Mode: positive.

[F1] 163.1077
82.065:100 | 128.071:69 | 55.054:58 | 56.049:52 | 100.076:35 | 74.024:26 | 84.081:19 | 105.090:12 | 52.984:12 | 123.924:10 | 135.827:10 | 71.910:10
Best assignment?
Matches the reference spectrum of 5-hydroxylysine. Formula C6H14N2O3, ion [M+H]+, structure NCC(O)CCC(N)C(=O)O. Retention 14.2 min. Collision energy 50.
Peaks: 55.054 = C4H7+ (C2H8N2O3 lost); 56.049 = C3H6N+ (C3H9NO3 lost); 74.024 = C2H4NO2+ (C4H11NO lost); 82.065 = C5H8N+ (CH7NO3 lost); 84.081 = C5H10N+ (CH5NO3 lost); 100.076 = C5H10NO+ (CH5NO2 lost); 128.071 = C6H10NO2+ (H2O + NH3 lost)

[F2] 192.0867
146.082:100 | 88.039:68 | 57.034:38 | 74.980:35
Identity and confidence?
The ion is C7H14NO5+. Confidence 0.99. Retention 14.2 min. Collision energy 50.
Peaks: 57.034 = C3H5O+ (C4H9NO4 lost); 88.039 = C3H6NO2+ (C4H8O3 lost); 146.082 = C6H12NO3+ (CH2O2 lost)

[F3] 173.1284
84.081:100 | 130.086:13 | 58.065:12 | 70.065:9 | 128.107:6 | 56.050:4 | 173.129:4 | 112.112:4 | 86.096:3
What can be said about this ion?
The ion is C8H17N2O2+. Confidence 1.00. Retention 14.2 min. Collision energy 50.
Peaks: 56.050 = C3H6N+ (C5H11NO2 lost); 58.065 = C3H8N+ (C5H9NO2 lost); 70.065 = C4H8N+ (C4H9NO2 lost); 84.081 = C5H10N+ (C3H7NO2 lost); 128.107 = C7H14NO+ (CH3NO lost); 130.086 = C6H12NO2+ (C2H5N lost); 173.129 = C8H17N2O2+ precursor
Ranked candidates for C8H16N2O2 [M+H]+: 2-amino-6-(ethylideneamino)hexanoic acid, CC=NCCCCC(N)C(=O)O, p=5%; 6-amino-2-(ethenylamino)hexanoic acid, C=CNC(CCCCN)C(=O)O, p=4%; NC(CCCCN1CC1)C(=O)O (in silico), p=3%; none of these, p=88%

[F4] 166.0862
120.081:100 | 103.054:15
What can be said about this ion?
Level 2: Phenylalanine | C9H11NO2 | [M+H]+ | OC(=O)C(N)Cc1ccccc1. Retention 14.2 min. Collision energy 50.
Peaks: 103.054 = C8H7+ (CH5NO2 lost); 120.081 = C8H10N+ (CH2O2 lost)

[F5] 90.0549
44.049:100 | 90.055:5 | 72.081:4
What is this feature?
The ion is C3H8NO2+. Confidence 1.00. Retention 14.2 min. Collision energy 50.
Peaks: 44.049 = C2H6N+ (CH2O2 lost); 90.055 = C3H8NO2+ precursor
Ranked candidates for C3H7NO2 [M+H]+: Alanine, CC(N)C(=O)O, p=5%; Sarcosine, CNCC(=O)O, p=5%; beta-Alanine, NCCC(=O)O, p=5%; Methylglycinate, COC(=O)CN, p=3%; none of these, p=82%

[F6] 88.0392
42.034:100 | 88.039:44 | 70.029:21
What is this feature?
The ion is C3H6NO2+. Likely class: Carboxylic acids and derivatives. May be an in-source fragment. Confidence 1.00. Retention 14.2 min. Collision energy 50.
Peaks: 42.034 = C2H4N+ (CH2O2 lost); 70.029 = C3H4NO+ (H2O lost); 88.039 = C3H6NO2+ precursor

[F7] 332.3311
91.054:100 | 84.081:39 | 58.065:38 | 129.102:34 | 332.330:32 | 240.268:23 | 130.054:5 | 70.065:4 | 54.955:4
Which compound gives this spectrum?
The ion is C23H42N+. Confidence 1.00. Retention 14.2 min. Collision energy 50.
Peaks: 58.065 = C3H8N+; 70.065 = C4H8N+; 84.081 = C5H10N+; 91.054 = C7H7+; 240.268 = C16H34N+ (C7H8 lost); 332.330 = C23H42N+ precursor

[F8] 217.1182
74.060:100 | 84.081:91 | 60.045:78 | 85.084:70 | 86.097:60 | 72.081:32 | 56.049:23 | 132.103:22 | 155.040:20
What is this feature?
The ion is C9H17N2O4+. Likely class: Carboxylic acids and derivatives. Confidence 1.00. Retention 14.2 min. Collision energy 50.
Peaks: 56.049 = C3H6N+ (C6H11NO4 lost); 60.045 = C2H6NO+ (C7H11NO3 lost); 72.081 = C4H10N+ (C5H7NO4 lost); 74.060 = C3H8NO+ (C6H9NO3 lost); 84.081 = C5H10N+ (C4H7NO4 lost); 86.097 = C5H12N+ (C4H5NO4 lost); 132.103 = C6H14NO2+ (C3H3NO2 lost)

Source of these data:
Mass spectrometer: Thermo Orbitrap Exploris 240
Run type: pooled QC
Sample: material: Bacterial cells
Study: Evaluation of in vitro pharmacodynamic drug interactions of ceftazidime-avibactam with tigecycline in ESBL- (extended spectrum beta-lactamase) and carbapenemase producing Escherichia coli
